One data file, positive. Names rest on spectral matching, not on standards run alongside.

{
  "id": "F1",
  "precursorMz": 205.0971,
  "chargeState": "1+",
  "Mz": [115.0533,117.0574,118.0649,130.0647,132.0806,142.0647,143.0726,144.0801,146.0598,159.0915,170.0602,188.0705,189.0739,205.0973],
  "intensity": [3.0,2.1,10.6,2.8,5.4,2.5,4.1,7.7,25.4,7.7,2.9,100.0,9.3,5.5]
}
Neutral formula C11H12N2O2 ([M+H]+); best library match Tryptophan, SMILES c1ccc2[nH]cc(CC(N)C(=O)O)c2c1. The spectrum does not separate it from O=C(O)CNCc1c[nH]c2ccccc12. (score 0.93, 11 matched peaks). RT 0.8 min.

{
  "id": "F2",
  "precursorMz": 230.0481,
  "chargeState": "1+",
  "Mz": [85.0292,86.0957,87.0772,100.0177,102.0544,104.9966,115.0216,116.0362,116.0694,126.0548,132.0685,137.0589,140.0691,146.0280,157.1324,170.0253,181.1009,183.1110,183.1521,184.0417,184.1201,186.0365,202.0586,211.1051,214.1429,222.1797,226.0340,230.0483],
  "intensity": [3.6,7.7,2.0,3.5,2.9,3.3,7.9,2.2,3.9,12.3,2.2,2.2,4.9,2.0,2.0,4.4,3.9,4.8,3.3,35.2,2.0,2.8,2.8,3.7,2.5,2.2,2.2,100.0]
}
C9H12NO4S+; most likely C9H11NO4S as [M+H]+. No structure assigned. RT 0.6 min.

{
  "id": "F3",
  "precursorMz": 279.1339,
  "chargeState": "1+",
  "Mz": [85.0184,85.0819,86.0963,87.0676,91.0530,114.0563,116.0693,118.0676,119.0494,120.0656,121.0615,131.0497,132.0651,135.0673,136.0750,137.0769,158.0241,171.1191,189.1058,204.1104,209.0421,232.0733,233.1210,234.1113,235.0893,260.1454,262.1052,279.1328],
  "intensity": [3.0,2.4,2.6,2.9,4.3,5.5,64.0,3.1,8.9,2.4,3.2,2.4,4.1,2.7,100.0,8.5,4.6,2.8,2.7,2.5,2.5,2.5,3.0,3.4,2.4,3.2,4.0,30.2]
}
Tentative: tyrosyl-proline (C14H18N2O4, [M+H]+), NC(Cc1ccc(O)cc1)C(=O)N1CCCC1C(=O)O, or a close isomer. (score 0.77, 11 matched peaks). RT 0.6 min.

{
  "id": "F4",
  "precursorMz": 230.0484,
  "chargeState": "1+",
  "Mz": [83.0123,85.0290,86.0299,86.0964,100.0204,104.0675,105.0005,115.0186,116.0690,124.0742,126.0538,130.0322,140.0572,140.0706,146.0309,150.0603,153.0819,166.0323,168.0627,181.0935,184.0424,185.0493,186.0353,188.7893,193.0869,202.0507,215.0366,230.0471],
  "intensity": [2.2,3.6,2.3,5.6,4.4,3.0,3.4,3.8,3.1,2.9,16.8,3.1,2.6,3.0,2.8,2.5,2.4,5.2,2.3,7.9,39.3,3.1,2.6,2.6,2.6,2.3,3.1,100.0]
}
Ion formula probably C9H12NO4S+. RT 0.6 min.

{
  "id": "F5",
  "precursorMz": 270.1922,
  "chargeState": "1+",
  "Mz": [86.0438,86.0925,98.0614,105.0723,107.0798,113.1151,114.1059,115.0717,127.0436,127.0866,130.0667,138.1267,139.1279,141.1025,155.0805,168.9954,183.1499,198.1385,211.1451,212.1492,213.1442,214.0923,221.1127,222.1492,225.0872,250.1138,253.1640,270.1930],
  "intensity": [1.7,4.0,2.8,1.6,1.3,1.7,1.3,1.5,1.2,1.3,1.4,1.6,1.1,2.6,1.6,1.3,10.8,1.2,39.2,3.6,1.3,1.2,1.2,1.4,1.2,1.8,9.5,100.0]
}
C12H24N5O2+; most likely C12H23N5O2 as [M+H]+. No structure assigned. RT 0.7 min.
Possible structures for C12H23N5O2 [M+H]+ (probability): cyclo(L-Leu-Arg), CC(C)CC1NC(=O)C(CCCNC(=N)N)NC1=O (0.36); CCC(C)C1NC(=O)C(CCCNC(=N)N)NC1=O (in silico) (0.08); none of these (0.56)

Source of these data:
Species named by the depositors: Homo sapiens
Instrument: maXis
Preparation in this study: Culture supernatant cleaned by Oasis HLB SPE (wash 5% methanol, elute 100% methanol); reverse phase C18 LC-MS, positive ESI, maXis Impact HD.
Medium: reinforced clostridial medium
Strain: Propionibacterium acnes HL005PA3
Method: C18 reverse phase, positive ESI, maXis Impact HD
Extract: SPE, 100% methanol elution
Material: culture supernatant
Setting: anaerobic
Study: HMP cultures full set
Repository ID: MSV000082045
